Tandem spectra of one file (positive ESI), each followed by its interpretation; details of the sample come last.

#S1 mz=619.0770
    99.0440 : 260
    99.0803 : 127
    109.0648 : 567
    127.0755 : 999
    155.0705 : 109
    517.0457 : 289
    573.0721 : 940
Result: Level 4: C23H22O20 | [M+H]+. RT = 7.0 min.
Peak assignments: 99.0440 = C5H7O2+ | 99.0803 = C6H11O+ | 109.0648 = C7H9O+ | 127.0755 = C7H11O2+ | 155.0705 = C8H11O3+ | 517.0457 = C19H17O17+ | 573.0721 = C22H21O18+

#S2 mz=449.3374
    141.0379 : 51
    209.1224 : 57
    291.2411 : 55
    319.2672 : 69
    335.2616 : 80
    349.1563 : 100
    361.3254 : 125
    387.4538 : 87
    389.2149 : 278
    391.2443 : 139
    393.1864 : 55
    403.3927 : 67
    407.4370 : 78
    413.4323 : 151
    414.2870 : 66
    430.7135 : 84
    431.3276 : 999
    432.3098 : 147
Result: The ion is C26H45N2O4+. RT = 12.1 min.
Peak assignments: 431.3276 = C26H43N2O3+ | 432.3098 = C26H42NO4+

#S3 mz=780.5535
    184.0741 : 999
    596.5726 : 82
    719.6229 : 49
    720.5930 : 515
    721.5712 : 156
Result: [M+H]+ of PC 36:5, C44H78NO8P (rule-based lipid annotation). RT = 17.8 min.
Peak assignments: 184.0741 = C5H15NO4P+

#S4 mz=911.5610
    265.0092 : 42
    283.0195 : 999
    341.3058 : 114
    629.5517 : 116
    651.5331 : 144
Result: [M+Na]+ of PI 38:3, C47H85O13P. RT = 18.7 min.
Peak assignments: 265.0092 = C6H11NaO8P+ | 283.0195 = C6H13NaO9P+ | 341.3058 = C21H41O3+ | 629.5517 = C41H73O4+

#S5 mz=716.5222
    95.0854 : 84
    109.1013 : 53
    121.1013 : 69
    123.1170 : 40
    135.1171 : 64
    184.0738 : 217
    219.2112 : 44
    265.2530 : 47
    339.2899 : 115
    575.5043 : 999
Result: The ion is C39H75NO8P+. RT = 19.7 min.
Peak assignments: 95.0854 = C7H11+ | 109.1013 = C8H13+ | 121.1013 = C9H13+ | 123.1170 = C9H15+ | 135.1171 = C10H15+ | 184.0738 = C5H15NO4P+ | 219.2112 = C16H27+ | 265.2530 = C18H33O+ | 339.2899 = C21H39O3+ | 575.5043 = C37H67O4+

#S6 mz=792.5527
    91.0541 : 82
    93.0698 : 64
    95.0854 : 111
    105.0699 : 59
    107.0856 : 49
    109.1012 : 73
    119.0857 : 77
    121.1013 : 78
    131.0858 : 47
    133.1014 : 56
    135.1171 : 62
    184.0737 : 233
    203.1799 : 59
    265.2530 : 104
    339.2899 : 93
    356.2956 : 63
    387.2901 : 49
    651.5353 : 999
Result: The ion is C45H79NO8P+. RT = 20.3 min.
Peak assignments: 91.0541 = C7H7+ | 93.0698 = C7H9+ | 95.0854 = C7H11+ | 105.0699 = C8H9+ | 107.0856 = C8H11+ | 109.1012 = C8H13+ | 119.0857 = C9H11+ | 121.1013 = C9H13+ | 131.0858 = C10H11+ | 133.1014 = C10H13+ | 135.1171 = C10H15+ | 184.0737 = C5H15NO4P+ | 203.1799 = C15H23+ | 265.2530 = C18H33O+ | 339.2899 = C21H39O3+ | 356.2956 = C24H38NO+ | 387.2901 = C25H39O3+ | 651.5353 = C43H71O4+

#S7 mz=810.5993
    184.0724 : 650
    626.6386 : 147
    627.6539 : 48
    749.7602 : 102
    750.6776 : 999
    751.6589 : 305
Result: phosphatidylcholine; PC 38:4; C46H84NO8P; [M+H]+. RT = 20.7 min.
Peak assignments: 184.0724 = C9H12O4+•

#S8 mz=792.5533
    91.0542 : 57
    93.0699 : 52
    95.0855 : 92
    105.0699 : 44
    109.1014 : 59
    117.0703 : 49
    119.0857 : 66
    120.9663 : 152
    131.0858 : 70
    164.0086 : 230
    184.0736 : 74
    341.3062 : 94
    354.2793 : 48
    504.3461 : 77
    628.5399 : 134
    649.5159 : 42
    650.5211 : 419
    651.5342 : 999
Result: The ion is C45H79NO8P+. RT = 21.0 min.
Peak assignments: 91.0542 = C7H7+ | 93.0699 = C7H9+ | 95.0855 = C7H11+ | 105.0699 = C8H9+ | 109.1014 = C8H13+ | 117.0703 = C9H9+ | 119.0857 = C9H11+ | 131.0858 = C10H11+ | 184.0736 = C5H15NO4P+ | 341.3062 = C21H41O3+ | 354.2793 = C24H36NO+ | 504.3461 = C26H51NO6P+ | 649.5159 = C36H74O7P+ | 651.5342 = C43H71O4+

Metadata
Organism or sample type: Homo sapiens
MS platform: LTQ Orbitrap Velos
Material: hepatocarcinoma cell line cells
Treatment: mock infection (no virus)
Time: 0 h
Extract: chloroform/methanol lipid phase (MPLEx)
Method: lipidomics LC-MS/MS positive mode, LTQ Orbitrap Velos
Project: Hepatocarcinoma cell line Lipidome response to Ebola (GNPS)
Tags: omics, lipidomics, Ebola
Accession: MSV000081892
